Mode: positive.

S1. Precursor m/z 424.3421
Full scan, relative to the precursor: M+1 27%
55.055|3 60.081|17[C3H10N+] 69.071|9[C5H9+] 83.086|7[C6H11+]
85.029|100[C4H5O2+] 95.086|3 97.102|5[C7H13+] 144.102|3
424.342|84[C25H46NO4+ (precursor)]
Annotation: Composition C25H46NO4+; not identified further. (p = 1.00). Retention time: 2.5 min.

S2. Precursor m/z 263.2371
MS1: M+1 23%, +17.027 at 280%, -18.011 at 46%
67.055|18[C5H7+] 81.070|33[C6H9+] 93.070|8[C7H9+] 95.086|39[C7H11+]
109.101|25[C8H13+] 121.101|10[C9H13+] 123.117|17[C9H15+] 133.101|10[C10H13+]
135.117|8[C10H15+] 137.132|8[C10H17+] 147.117|10[C11H15+] 161.132|10[C12H17+]
245.226|31[C18H29+ loss of H2O] 263.237|100[C18H31O+ (precursor)]
Annotation: Composition C18H31O+; not identified further. (p = 1.00). Retention time: 2.6 min.

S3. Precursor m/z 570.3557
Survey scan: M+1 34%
86.097|7[C5H12N+] 104.107|4[C5H14NO+] 184.073|100[C5H15NO4P+] 526.144|5
Annotation: Lipid: LPC 22:5 (C30H52NO7P, [M+H]+). Double-bond position and branching are not determined. Retention time: 2.6 min.

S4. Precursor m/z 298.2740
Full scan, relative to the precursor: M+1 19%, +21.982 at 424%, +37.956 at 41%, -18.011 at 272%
57.071|47[C4H9+] 69.071|70[C5H9+] 71.086|41[C5H11+] 81.070|75[C6H9+]
83.086|100[C6H11+] 95.086|85[C7H11+] 97.102|88[C7H13+] 109.101|61[C8H13+]
111.117|45[C8H15+] 123.117|46[C9H15+] 133.102|37[C10H13+] 155.143|42[C10H19O+]
245.226|82[C18H29+ loss of 2 H2O + NH3] 263.237|72[C18H31O+ loss of H2O + NH3]
Annotation: Composition C18H36NO2+; not identified further. Class: Fatty Acyls. (p = 1.00). Retention time: 2.7 min.
Ranked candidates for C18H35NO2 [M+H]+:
- CCCCCCCCCC(=O)CCCCCCCC(N)=O (in silico): 0.17
- 8-(3-octyloxiran-2-yl)octanamide, CCCCCCCCC1OC1CCCCCCCC(N)=O: 0.04
- other: 0.79

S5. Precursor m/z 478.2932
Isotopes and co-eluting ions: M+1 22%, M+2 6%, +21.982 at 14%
59.992|5 60.929|16 67.055|8[C5H7+] 81.070|8[C6H9+]
83.086|8[C6H11+] 95.086|8[C7H11+] 97.102|6[C7H13+] 102.016|5
109.101|8[C8H13+] 146.103|6 214.941|41 214.967|13
306.278|7 337.273|100
Annotation: Fragments are those of a lysophosphatidylethanolamine. Mass fits LPE 18:2, C23H44NO7P, as [M+H]+. Double-bond position and branching are not determined. Retention time: 2.7 min.

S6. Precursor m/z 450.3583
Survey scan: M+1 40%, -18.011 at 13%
55.047|4 60.082|19[C3H10N+] 67.055|11[C5H7+] 69.070|7[C5H9+]
81.070|23[C6H9+] 85.029|76[C4H5O2+] 95.086|19[C7H11+] 109.102|12[C8H13+]
116.001|4 123.117|8[C9H15+] 144.102|7[C7H14NO2+] 154.123|7[C9H16NO+]
171.148|4 450.358|100[C27H48NO4+ (precursor)]
Annotation: Composition C27H48NO4+; not identified further. (p = 1.00). Retention time: 2.8 min.

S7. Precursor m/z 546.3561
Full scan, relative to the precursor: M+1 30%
86.097|6[C5H12N+] 104.107|6[C5H14NO+] 184.073|100[C5H15NO4P+]
Annotation: [M+H]+ of LPC 20:3, C28H52NO7P (rule-based lipid annotation). Retention time: 2.9 min.

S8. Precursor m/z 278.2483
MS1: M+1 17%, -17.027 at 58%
67.055|22[C5H7+] 81.070|43[C6H9+] 95.086|48[C7H11+] 107.086|16[C8H11+]
109.102|40[C8H13+] 121.101|18[C9H13+] 123.117|32[C9H15+] 135.117|21[C10H15+]
137.133|18[C10H17+] 149.133|20[C11H17+] 163.148|19[C12H19+] 243.211|30[C18H27+ loss of H2O + NH3]
261.221|100[C18H29O+ loss of NH3] 278.248|60[C18H32NO+ (precursor)]
Annotation: Composition C18H32NO+; not identified further. (p = 0.98). Retention time: 3.0 min.

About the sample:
Organism: Mus musculus
MS platform: Thermo Q Exactive HF-X Orbitrap
Material: liver
Extract: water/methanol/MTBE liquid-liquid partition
Strain: C57BL/6J
Method: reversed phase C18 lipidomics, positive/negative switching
Genotype: p53 K316P mutant
Sample metadata: experimental factor(s): p53 K316P m/m
Project: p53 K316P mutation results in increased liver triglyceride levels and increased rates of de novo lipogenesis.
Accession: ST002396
